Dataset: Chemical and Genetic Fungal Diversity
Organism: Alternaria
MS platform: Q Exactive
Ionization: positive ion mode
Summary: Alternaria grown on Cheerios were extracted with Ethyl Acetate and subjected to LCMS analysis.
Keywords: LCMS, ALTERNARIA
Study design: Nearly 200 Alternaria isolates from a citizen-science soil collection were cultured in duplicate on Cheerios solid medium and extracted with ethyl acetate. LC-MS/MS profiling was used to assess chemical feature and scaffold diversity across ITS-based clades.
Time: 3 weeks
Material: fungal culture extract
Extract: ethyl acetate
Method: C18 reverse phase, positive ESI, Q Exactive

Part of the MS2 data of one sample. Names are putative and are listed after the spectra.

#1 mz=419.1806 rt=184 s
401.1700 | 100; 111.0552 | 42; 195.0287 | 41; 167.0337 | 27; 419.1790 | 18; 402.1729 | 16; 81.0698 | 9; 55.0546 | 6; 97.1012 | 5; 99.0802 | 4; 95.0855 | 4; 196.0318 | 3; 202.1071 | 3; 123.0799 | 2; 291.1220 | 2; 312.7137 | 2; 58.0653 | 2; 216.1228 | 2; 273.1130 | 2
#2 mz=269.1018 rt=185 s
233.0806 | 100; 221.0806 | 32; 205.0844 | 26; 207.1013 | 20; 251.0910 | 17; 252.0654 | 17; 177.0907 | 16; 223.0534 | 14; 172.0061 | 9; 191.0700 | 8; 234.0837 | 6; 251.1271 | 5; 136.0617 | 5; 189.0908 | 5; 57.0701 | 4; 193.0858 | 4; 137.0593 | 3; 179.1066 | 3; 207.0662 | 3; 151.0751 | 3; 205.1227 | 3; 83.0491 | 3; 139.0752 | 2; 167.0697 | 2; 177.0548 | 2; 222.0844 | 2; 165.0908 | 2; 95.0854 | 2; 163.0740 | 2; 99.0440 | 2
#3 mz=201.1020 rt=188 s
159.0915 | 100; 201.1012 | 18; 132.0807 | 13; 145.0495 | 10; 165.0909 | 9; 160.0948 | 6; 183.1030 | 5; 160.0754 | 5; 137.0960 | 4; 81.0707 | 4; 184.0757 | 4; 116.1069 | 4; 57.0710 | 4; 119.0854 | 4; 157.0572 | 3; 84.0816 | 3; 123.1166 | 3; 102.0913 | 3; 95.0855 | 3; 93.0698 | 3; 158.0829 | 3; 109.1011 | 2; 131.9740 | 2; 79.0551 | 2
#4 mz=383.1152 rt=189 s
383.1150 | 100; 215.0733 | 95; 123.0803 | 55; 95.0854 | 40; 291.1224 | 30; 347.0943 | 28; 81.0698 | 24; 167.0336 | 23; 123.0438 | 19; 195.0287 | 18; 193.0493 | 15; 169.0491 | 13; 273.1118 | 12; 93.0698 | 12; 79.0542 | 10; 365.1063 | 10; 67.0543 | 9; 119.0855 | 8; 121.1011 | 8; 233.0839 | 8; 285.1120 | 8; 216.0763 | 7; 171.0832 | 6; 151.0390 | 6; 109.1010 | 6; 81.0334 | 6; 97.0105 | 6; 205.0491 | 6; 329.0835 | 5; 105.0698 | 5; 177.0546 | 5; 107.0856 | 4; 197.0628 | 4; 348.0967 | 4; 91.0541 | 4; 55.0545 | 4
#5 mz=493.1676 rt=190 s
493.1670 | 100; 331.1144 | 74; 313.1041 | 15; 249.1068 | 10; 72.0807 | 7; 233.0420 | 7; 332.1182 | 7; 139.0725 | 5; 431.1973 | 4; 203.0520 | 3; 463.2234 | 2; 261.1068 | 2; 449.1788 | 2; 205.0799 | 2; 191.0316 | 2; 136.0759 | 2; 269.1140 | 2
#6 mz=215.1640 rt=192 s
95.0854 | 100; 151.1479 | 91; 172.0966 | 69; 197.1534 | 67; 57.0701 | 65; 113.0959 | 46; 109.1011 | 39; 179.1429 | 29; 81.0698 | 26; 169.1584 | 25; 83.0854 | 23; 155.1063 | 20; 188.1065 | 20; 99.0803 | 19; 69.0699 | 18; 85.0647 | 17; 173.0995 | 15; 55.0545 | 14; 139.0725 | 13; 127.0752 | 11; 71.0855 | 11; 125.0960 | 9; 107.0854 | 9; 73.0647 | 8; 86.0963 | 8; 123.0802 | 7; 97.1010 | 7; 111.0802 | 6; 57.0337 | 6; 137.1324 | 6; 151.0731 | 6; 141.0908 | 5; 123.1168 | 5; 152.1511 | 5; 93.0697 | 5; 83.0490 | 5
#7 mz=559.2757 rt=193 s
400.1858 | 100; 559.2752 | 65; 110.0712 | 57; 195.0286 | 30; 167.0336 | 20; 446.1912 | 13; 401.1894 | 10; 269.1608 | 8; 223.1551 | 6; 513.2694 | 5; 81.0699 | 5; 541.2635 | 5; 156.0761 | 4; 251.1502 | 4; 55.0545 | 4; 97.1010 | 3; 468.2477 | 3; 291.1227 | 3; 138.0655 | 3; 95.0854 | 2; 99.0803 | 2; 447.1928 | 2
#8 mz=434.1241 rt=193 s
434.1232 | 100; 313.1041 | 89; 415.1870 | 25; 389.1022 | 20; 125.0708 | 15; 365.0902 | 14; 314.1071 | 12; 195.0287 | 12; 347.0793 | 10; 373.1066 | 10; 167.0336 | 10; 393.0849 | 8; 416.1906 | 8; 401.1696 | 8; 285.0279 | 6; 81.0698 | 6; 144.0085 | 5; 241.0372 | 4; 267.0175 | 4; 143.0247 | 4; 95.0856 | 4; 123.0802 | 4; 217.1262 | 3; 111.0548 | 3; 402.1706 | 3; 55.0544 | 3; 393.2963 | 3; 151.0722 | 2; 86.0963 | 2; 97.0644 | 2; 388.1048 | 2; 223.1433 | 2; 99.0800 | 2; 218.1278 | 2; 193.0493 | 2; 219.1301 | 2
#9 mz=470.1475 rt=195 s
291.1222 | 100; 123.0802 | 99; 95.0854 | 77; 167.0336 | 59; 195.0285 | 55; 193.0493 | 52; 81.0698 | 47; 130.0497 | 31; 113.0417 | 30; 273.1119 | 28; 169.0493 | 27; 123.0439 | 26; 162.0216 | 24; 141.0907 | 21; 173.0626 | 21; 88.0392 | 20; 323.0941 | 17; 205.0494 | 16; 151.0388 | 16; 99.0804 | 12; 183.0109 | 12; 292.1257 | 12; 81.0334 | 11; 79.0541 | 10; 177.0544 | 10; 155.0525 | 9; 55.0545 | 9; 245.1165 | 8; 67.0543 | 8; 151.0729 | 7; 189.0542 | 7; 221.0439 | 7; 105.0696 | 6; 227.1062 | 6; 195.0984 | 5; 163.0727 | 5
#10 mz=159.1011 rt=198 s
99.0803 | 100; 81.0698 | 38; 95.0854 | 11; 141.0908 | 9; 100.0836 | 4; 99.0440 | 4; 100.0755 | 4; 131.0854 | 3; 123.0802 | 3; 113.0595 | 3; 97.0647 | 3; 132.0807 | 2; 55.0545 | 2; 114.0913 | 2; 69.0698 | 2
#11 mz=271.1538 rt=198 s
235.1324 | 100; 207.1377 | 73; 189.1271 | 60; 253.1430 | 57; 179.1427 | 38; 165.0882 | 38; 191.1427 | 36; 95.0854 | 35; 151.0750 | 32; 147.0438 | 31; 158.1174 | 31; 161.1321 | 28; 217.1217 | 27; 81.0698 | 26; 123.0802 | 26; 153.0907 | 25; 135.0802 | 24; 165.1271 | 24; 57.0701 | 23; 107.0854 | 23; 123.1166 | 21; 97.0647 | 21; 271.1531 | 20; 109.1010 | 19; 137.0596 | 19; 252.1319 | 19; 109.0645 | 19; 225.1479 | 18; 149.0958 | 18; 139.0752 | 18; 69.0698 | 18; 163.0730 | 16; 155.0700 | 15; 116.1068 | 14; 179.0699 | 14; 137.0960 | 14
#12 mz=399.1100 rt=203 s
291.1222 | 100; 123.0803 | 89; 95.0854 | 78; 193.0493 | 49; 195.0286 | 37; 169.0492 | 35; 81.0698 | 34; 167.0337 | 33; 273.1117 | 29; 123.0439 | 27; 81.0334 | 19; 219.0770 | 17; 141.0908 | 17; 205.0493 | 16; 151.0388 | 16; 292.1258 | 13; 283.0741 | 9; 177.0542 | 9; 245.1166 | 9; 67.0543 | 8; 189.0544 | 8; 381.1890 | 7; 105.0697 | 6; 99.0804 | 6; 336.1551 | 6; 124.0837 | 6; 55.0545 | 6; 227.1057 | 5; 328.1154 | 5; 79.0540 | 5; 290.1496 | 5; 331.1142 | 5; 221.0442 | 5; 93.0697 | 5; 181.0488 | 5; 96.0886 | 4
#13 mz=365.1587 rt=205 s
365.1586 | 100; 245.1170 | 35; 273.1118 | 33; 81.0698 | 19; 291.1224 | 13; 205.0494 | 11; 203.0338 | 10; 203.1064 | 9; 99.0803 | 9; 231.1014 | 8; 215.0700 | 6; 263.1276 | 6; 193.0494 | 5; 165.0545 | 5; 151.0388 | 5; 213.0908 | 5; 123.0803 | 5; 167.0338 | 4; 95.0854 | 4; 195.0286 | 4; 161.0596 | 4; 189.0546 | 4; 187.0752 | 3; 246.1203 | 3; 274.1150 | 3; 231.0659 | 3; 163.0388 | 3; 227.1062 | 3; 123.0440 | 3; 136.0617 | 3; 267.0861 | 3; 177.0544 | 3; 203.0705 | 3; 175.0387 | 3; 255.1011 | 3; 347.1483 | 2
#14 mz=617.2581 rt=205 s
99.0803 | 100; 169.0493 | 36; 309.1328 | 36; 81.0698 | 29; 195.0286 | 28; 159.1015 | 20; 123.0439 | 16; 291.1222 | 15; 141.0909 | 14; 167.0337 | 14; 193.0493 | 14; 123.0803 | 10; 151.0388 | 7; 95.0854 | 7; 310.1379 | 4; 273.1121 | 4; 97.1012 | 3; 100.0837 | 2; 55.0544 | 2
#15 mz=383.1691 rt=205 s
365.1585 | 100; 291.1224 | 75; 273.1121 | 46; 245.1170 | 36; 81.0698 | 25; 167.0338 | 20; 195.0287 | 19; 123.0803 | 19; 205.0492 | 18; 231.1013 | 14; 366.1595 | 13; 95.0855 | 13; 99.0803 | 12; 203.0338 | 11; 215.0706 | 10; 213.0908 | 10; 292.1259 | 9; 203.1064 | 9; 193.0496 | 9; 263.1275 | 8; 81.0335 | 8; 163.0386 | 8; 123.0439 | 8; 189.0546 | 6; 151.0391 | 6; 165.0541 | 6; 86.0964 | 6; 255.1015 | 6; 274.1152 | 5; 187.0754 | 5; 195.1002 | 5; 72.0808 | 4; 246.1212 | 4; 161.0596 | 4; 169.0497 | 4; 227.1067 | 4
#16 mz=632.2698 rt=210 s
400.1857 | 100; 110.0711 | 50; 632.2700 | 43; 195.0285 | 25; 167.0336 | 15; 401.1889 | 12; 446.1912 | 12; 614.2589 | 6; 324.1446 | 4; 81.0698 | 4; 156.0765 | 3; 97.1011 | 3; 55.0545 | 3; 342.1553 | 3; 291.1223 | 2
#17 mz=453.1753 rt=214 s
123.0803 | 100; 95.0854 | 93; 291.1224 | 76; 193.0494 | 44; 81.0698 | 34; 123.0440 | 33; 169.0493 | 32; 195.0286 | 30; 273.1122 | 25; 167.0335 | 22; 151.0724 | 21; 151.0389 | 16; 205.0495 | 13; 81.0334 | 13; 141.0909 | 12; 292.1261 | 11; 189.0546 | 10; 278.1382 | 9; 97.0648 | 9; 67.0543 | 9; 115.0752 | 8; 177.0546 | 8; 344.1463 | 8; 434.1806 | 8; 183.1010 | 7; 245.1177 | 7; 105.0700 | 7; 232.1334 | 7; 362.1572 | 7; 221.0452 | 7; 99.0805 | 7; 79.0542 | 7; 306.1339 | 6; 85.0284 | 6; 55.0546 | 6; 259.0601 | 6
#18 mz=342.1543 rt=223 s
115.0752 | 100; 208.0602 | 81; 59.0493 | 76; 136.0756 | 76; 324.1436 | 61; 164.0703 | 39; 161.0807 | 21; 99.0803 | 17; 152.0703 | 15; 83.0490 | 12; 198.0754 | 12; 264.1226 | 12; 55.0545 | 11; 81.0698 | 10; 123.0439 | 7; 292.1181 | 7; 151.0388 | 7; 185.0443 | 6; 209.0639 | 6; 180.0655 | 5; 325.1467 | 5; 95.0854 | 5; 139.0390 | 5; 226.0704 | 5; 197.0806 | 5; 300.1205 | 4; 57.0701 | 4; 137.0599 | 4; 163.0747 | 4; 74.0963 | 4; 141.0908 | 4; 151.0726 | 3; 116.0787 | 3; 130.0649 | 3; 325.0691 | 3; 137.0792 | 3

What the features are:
1 (419.1806): Ion C21H27N2O7+, likely [M+H]+ of C21H26N2O7; structure open.
Fragment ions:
55.0546 = C4H7+
81.0698 = C6H9+
97.1012 = C7H13+
111.0552 = C5H7N2O+
167.0337 = C8H7O4+
195.0287 = C9H7O5+
401.1700 = C21H25N2O6+ (loss of H2O)
419.1790 = precursor
2 (269.1018): Ion C13H17O6+, likely [M+H]+ of C13H16O6; structure open. Confidence 0.96.
Fragment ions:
57.0701 = C4H9+
177.0907 = C11H13O2+ (loss of C2H4O4)
189.0908 = C12H13O2+ (loss of CH4O4)
191.0700 = C11H11O3+ (loss of C2H6O3)
207.1013 = C12H15O3+ (loss of CH2O3)
221.0806 = C12H13O4+ (loss of CH4O2)
233.0806 = C13H13O4+ (loss of 2 H2O)
251.0910 = C13H15O5+ (loss of H2O)
3 (201.1020): Composition C12H13N2O+; not identified further. Confidence 0.99.
Fragment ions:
81.0707 = C6H9+ (loss of C6H4N2O)
132.0807 = C9H10N+ (loss of C3H3NO)
159.0915 = C10H11N2+ (loss of C2H2O)
160.0754 = C10H10NO+ (loss of C2H3N)
201.1012 = precursor
4 (383.1152): Ion C18H23O7S+, likely [M+H]+ of C18H22O7S; structure open. Class: Macrolides and analogues. Confidence 0.99.
Structure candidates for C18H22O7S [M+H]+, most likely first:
9% CC1CCCC(SCC(=O)O)CC(=O)c2c(O)cc(O)cc2CC(=O)O1 (in silico)
4% CC1CC(C)OC(=O)c2c(O)cc(O)cc2CSCC(=O)C(=O)C(O)C1
87% something else
Fragment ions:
55.0545 = C4H7+
67.0543 = C5H7+
79.0542 = C6H7+
81.0334 = C5H5O+
81.0698 = C6H9+
91.0541 = C7H7+
93.0698 = C7H9+
95.0854 = C7H11+
97.0105 = C5H5S+
105.0698 = C8H9+
107.0856 = C8H11+
109.1010 = C8H13+
119.0855 = C9H11+
123.0438 = C7H7O2+
123.0803 = C8H11O+
151.0390 = C8H7O3+
167.0336 = C8H7O4+
169.0491 = C8H9O4+
171.0832 = C9H15OS+
177.0546 = C10H9O3+
193.0493 = C10H9O4+ (loss of C8H14O3S)
195.0287 = C9H7O5+ (loss of C9H16O2S)
197.0628 = C10H13O2S+ (loss of C8H10O5)
205.0491 = C11H9O4+ (loss of C7H14O3S)
215.0733 = C10H15O3S+ (loss of C8H8O4)
233.0839 = C10H17O4S+ (loss of C8H6O3)
273.1118 = C16H17O4+ (loss of C2H6O3S)
285.1120 = C17H17O4+ (loss of CH6O3S)
291.1224 = C16H19O5+ (loss of C2H4O2S)
329.0835 = C18H17O4S+ (loss of 3 H2O)
347.0943 = C18H19O5S+ (loss of 2 H2O)
383.1150 = precursor
5 (493.1676): Ion C22H30NaO11+, likely [M+Na]+ of C22H30O11; structure open.
Fragment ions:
139.0725 = C6H12NaO2+
233.0420 = C10H10NaO5+
313.1041 = C16H18NaO5+ (loss of C6H12O6)
331.1144 = C16H20NaO6+ (loss of C6H10O5)
493.1670 = precursor
6 (215.1640): Ion C12H23O3+, likely [M+H]+ of C12H22O3; structure open.
Fragment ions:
55.0545 = C4H7+ (loss of C8H16O3)
57.0337 = C3H5O+ (loss of C9H18O2)
57.0701 = C4H9+ (loss of C8H14O3)
69.0699 = C5H9+ (loss of C7H14O3)
71.0855 = C5H11+ (loss of C7H12O3)
73.0647 = C4H9O+ (loss of C8H14O2)
81.0698 = C6H9+ (loss of C6H14O3)
83.0490 = C5H7O+ (loss of C7H16O2)
83.0854 = C6H11+ (loss of C6H12O3)
85.0647 = C5H9O+ (loss of C7H14O2)
93.0697 = C7H9+ (loss of C5H14O3)
95.0854 = C7H11+ (loss of C5H12O3)
97.1010 = C7H13+ (loss of C5H10O3)
99.0803 = C6H11O+ (loss of C6H12O2)
107.0854 = C8H11+ (loss of C4H12O3)
109.1011 = C8H13+ (loss of C4H10O3)
111.0802 = C7H11O+ (loss of C5H12O2)
113.0959 = C7H13O+ (loss of C5H10O2)
123.1168 = C9H15+ (loss of C3H8O3)
125.0960 = C8H13O+ (loss of C4H10O2)
127.0752 = C7H11O2+ (loss of C5H12O)
137.1324 = C10H17+ (loss of C2H6O3)
141.0908 = C8H13O2+ (loss of C4H10O)
151.1479 = C11H19+ (loss of CH2O2 + H2O)
155.1063 = C9H15O2+ (loss of C3H8O)
169.1584 = C11H21O+ (loss of CH2O2)
179.1429 = C12H19O+ (loss of 2 H2O)
197.1534 = C12H21O2+ (loss of H2O)
7 (559.2757): Ion C28H39N4O8+, likely [M+H]+ of C28H38N4O8; structure open. Class: Carboxylic acids and derivatives. Confidence 0.99.
Fragment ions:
81.0699 = C6H9+
110.0712 = C5H8N3+
156.0761 = C6H10N3O2+
167.0336 = C8H7O4+
195.0286 = C9H7O5+
223.1551 = C11H19N4O+
251.1502 = C12H19N4O2+
269.1608 = C12H21N4O3+
400.1858 = C21H26N3O5+ (loss of C7H13NO3)
446.1912 = C22H28N3O7+ (loss of C6H11NO)
513.2694 = C27H37N4O6+ (loss of CH2O2)
541.2635 = C28H37N4O7+ (loss of H2O)
559.2752 = precursor
8 (434.1241): Ion C19H25NNaO7S+, likely [M+Na]+ of C19H25NO7S; structure open. Confidence 0.93.
Structure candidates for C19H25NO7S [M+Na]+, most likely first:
19% CC1CCCC(SCC(N)C(=O)O)CC(=O)c2c(O)cc(O)cc2CC(=O)O1 (in silico)
4% CC1CCCC(SCC(N)C(=O)O)CC(=O)Cc2cc(O)cc(O)c2C(=O)O1 (in silico)
77% something else
Fragment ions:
81.0698 = C6H9+
95.0856 = C7H11+
123.0802 = C8H11O+
167.0336 = C8H7O4+
195.0287 = C9H7O5+
241.0372 = C7H13O7S+ (loss of C12H12NNa)
313.1041 = C16H18NaO5+ (loss of C3H7NO2S)
347.0793 = C15H18NNaO5S+•
365.0902 = C15H20NNaO6S+•
373.1066 = C18H22NaO5S+ (loss of CH3NO2)
389.1022 = C18H22NaO6S+ (loss of CH3NO)
434.1232 = precursor
9 (470.1475): Ion C21H28NO9S+, likely [M+H]+ of C21H27NO9S; structure open. Class: Carboxylic acids and derivatives.
Structure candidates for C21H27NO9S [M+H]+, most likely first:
21% CC(=O)NC(CS(=O)C1CCCC(C)OC(=O)Cc2cc(O)cc(O)c2C(=O)C1)C(=O)O (in silico)
79% something else
Fragment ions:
55.0545 = C4H7+
67.0543 = C5H7+
79.0541 = C6H7+
81.0334 = C5H5O+
81.0698 = C6H9+
88.0392 = C3H6NO2+
95.0854 = C7H11+
99.0804 = C6H11O+
105.0696 = C8H9+
113.0417 = C6H9S+
123.0439 = C7H7O2+
123.0802 = C8H11O+
130.0497 = C5H8NO3+
141.0907 = C8H13O2+
151.0388 = C8H7O3+
155.0525 = C8H11OS+
162.0216 = C5H8NO3S+
167.0336 = C8H7O4+
169.0493 = C8H9O4+
173.0626 = C8H13O2S+
177.0544 = C10H9O3+
183.0109 = C8H7O3S+
189.0542 = C11H9O3+
193.0493 = C10H9O4+
195.0285 = C9H7O5+
205.0494 = C11H9O4+
221.0439 = C11H9O5+
227.1062 = C15H15O2+
245.1165 = C15H17O3+
273.1119 = C16H17O4+ (loss of C5H11NO5S)
291.1222 = C16H19O5+ (loss of C5H9NO4S)
323.0941 = C16H19O5S+ (loss of C5H9NO4)
10 (159.1011): Ion C8H15O3+, likely [M+H]+ of C8H14O3; structure open. Confidence 0.92.
Fragment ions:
81.0698 = C6H9+ (loss of C2H6O3)
95.0854 = C7H11+ (loss of CH2O2 + H2O)
99.0803 = C6H11O+ (loss of C2H4O2)
141.0908 = C8H13O2+ (loss of H2O)
11 (271.1538): Ion C14H23O5+, likely [M+H]+ of C14H22O5; structure open.
Fragment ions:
57.0701 = C4H9+
69.0698 = C5H9+
81.0698 = C6H9+ (loss of C8H14O5)
95.0854 = C7H11+ (loss of C7H12O5)
97.0647 = C6H9O+ (loss of C8H14O4)
107.0854 = C8H11+ (loss of C6H12O5)
109.0645 = C7H9O+ (loss of C7H14O4)
109.1010 = C8H13+ (loss of C6H10O5)
123.0802 = C8H11O+ (loss of C6H12O4)
123.1166 = C9H15+ (loss of C5H8O5)
135.0802 = C9H11O+ (loss of C5H12O4)
137.0596 = C8H9O2+ (loss of C6H14O3)
137.0960 = C9H13O+ (loss of C5H10O4)
139.0752 = C8H11O2+ (loss of C6H12O3)
147.0438 = C9H7O2+ (loss of C5H16O3)
149.0958 = C10H13O+ (loss of C4H10O4)
151.0750 = C9H11O2+ (loss of C5H12O3)
153.0907 = C9H13O2+ (loss of C5H10O3)
155.0700 = C8H11O3+ (loss of C6H12O2)
161.1321 = C12H17+ (loss of C2H6O5)
165.1271 = C11H17O+ (loss of C3H6O4)
179.1427 = C12H19O+ (loss of C2H4O4)
189.1271 = C13H17O+ (loss of CH6O4)
191.1427 = C13H19O+ (loss of CH4O4)
207.1377 = C13H19O2+ (loss of CH2O2 + H2O)
217.1217 = C14H17O2+ (loss of 3 H2O)
225.1479 = C13H21O3+ (loss of CH2O2)
235.1324 = C14H19O3+ (loss of 2 H2O)
253.1430 = C14H21O4+ (loss of H2O)
271.1531 = precursor
12 (399.1100): Ion C18H23O8S+, likely [M+H]+ of C18H22O8S; structure open. Class: Macrolides and analogues.
Structure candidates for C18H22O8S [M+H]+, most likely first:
11% CC1CCCC(S(=O)CC(=O)O)CC(=O)c2c(O)cc(O)cc2CC(=O)O1 (in silico)
4% CC1CCCC(SC(O)C(=O)O)CC(=O)c2c(O)cc(O)cc2CC(=O)O1 (in silico)
85% something else
Fragment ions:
55.0545 = C4H7+
67.0543 = C5H7+
79.0540 = C6H7+
81.0334 = C5H5O+
81.0698 = C6H9+
93.0697 = C7H9+
95.0854 = C7H11+
99.0804 = C6H11O+
105.0697 = C8H9+
123.0439 = C7H7O2+
123.0803 = C8H11O+
141.0908 = C8H13O2+
151.0388 = C8H7O3+
167.0337 = C8H7O4+
169.0492 = C8H9O4+
177.0542 = C10H9O3+
181.0488 = C9H9O4+
189.0544 = C11H9O3+
193.0493 = C10H9O4+
195.0286 = C9H7O5+
205.0493 = C11H9O4+ (loss of C7H14O4S)
221.0442 = C11H9O5+ (loss of C7H14O3S)
227.1057 = C15H15O2+ (loss of C3H8O6S)
245.1166 = C15H17O3+ (loss of C3H6O5S)
273.1117 = C16H17O4+ (loss of C2H6O4S)
291.1222 = C16H19O5+ (loss of C2H4O3S)
13 (365.1587): Composition C19H25O7+; not identified further. May be an in-source fragment of 15.
Fragment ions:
81.0698 = C6H9+
95.0854 = C7H11+
99.0803 = C6H11O+
123.0440 = C7H7O2+
123.0803 = C8H11O+
151.0388 = C8H7O3+
161.0596 = C10H9O2+
163.0388 = C9H7O3+
165.0545 = C9H9O3+
167.0338 = C8H7O4+ (loss of C11H18O3)
175.0387 = C10H7O3+ (loss of C9H18O4)
177.0544 = C10H9O3+ (loss of C9H16O4)
187.0752 = C12H11O2+ (loss of C7H14O5)
189.0546 = C11H9O3+ (loss of C8H16O4)
193.0494 = C10H9O4+ (loss of C9H16O3)
195.0286 = C9H7O5+ (loss of C10H18O2)
203.0338 = C11H7O4+ (loss of C8H18O3)
203.0705 = C12H11O3+ (loss of C7H14O4)
203.1064 = C13H15O2+ (loss of C6H10O5)
205.0494 = C11H9O4+ (loss of C8H16O3)
213.0908 = C14H13O2+ (loss of C5H12O5)
215.0700 = C13H11O3+ (loss of C6H14O4)
227.1062 = C15H15O2+ (loss of C4H10O5)
231.0659 = C13H11O4+ (loss of C6H14O3)
231.1014 = C14H15O3+ (loss of C5H10O4)
245.1170 = C15H17O3+ (loss of C4H8O4)
255.1011 = C16H15O3+ (loss of C3H10O4)
263.1276 = C15H19O4+ (loss of C4H6O3)
267.0861 = C13H15O6+ (loss of C6H10O)
273.1118 = C16H17O4+ (loss of C3H8O3)
291.1224 = C16H19O5+ (loss of C3H6O2)
347.1483 = C19H23O6+ (loss of H2O)
365.1586 = precursor
14 (617.2581): Composition C32H41O12+; not identified further. Confidence 0.96.
Structure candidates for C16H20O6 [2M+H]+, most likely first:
30% 11-Hydroxycurvularin, CC1CCCC(O)CC(=O)c2c(O)cc(O)cc2CC(=O)O1
5% CC1CCCC(O)CC(=O)Cc2cc(O)cc(O)c2C(=O)O1
65% something else
Fragment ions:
81.0698 = C6H9+
95.0854 = C7H11+
99.0803 = C6H11O+
123.0439 = C7H7O2+
123.0803 = C8H11O+
141.0909 = C8H13O2+
151.0388 = C8H7O3+
159.1015 = C8H15O3+
167.0337 = C8H7O4+
169.0493 = C8H9O4+
193.0493 = C10H9O4+
195.0286 = C9H7O5+
291.1222 = C16H19O5+
309.1328 = C16H21O6+
15 (383.1691): Ion C19H27O8+, likely [M+H]+ of C19H26O8; structure open.
Fragment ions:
81.0335 = C5H5O+
81.0698 = C6H9+
95.0855 = C7H11+
99.0803 = C6H11O+
123.0439 = C7H7O2+
123.0803 = C8H11O+
151.0391 = C8H7O3+
161.0596 = C10H9O2+
163.0386 = C9H7O3+
165.0541 = C9H9O3+
167.0338 = C8H7O4+
169.0497 = C8H9O4+
187.0754 = C12H11O2+ (loss of C7H16O6)
189.0546 = C11H9O3+ (loss of C8H18O5)
193.0496 = C10H9O4+ (loss of C9H18O4)
195.0287 = C9H7O5+ (loss of C10H20O3)
203.0338 = C11H7O4+ (loss of C8H20O4)
203.1064 = C13H15O2+ (loss of C6H12O6)
205.0492 = C11H9O4+ (loss of C8H18O4)
231.1013 = C14H15O3+ (loss of C5H12O5)
245.1170 = C15H17O3+ (loss of C4H10O5)
255.1015 = C16H15O3+ (loss of C3H12O5)
263.1275 = C15H19O4+ (loss of C4H8O4)
273.1121 = C16H17O4+ (loss of C3H10O4)
291.1224 = C16H19O5+ (loss of C3H8O3)
365.1585 = C19H25O7+ (loss of H2O)
16 (632.2698): Ion C33H38N5O8+, likely [M+H]+ of C33H37N5O8; structure open. Class: Carboxylic acids and derivatives.
Fragment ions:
110.0711 = C5H8N3+
167.0336 = C8H7O4+
195.0285 = C9H7O5+
400.1857 = C21H26N3O5+
446.1912 = C22H28N3O7+ (loss of C11H10N2O)
614.2589 = C33H36N5O7+ (loss of H2O)
632.2700 = precursor
17 (453.1753): Ion C22H29O10+, likely [M+H]+ of C22H28O10; structure open.
Fragment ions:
55.0546 = C4H7+
67.0543 = C5H7+
79.0542 = C6H7+
81.0334 = C5H5O+
81.0698 = C6H9+
85.0284 = C4H5O2+
95.0854 = C7H11+
97.0648 = C6H9O+
99.0805 = C6H11O+
105.0700 = C8H9+
115.0752 = C6H11O2+
123.0440 = C7H7O2+
123.0803 = C8H11O+
141.0909 = C8H13O2+
151.0389 = C8H7O3+
167.0335 = C8H7O4+
169.0493 = C8H9O4+
177.0546 = C10H9O3+
183.1010 = C10H15O3+
189.0546 = C11H9O3+
193.0494 = C10H9O4+
195.0286 = C9H7O5+
205.0495 = C11H9O4+
221.0452 = C11H9O5+
245.1177 = C15H17O3+
259.0601 = C14H11O5+ (loss of C8H18O5)
273.1122 = C16H17O4+ (loss of C6H12O6)
291.1224 = C16H19O5+ (loss of C6H10O5)
18 (342.1543): Ion C16H24NO7+, likely [M+H]+ of C16H23NO7; structure open.
Fragment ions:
55.0545 = C4H7+
57.0701 = C4H9+
59.0493 = C3H7O+
81.0698 = C6H9+
83.0490 = C5H7O+
95.0854 = C7H11+
99.0803 = C6H11O+
115.0752 = C6H11O2+
123.0439 = C7H7O2+
136.0756 = C8H10NO+
139.0390 = C7H7O3+
151.0388 = C8H7O3+ (loss of C8H17NO4)
152.0703 = C8H10NO2+ (loss of C8H14O5)
161.0807 = C7H13O4+ (loss of C9H11NO3)
164.0703 = C9H10NO2+ (loss of C7H14O5)
180.0655 = C9H10NO3+ (loss of C7H14O4)
185.0443 = C8H9O5+ (loss of C8H15NO2)
197.0806 = C10H13O4+ (loss of C6H11NO3)
198.0754 = C9H12NO4+ (loss of C7H12O3)
208.0602 = C10H10NO4+ (loss of C6H14O3)
226.0704 = C10H12NO5+ (loss of C6H12O2)
264.1226 = C14H18NO4+ (loss of C2H6O3)
292.1181 = C15H18NO5+ (loss of CH6O2)
324.1436 = C16H22NO6+ (loss of H2O)
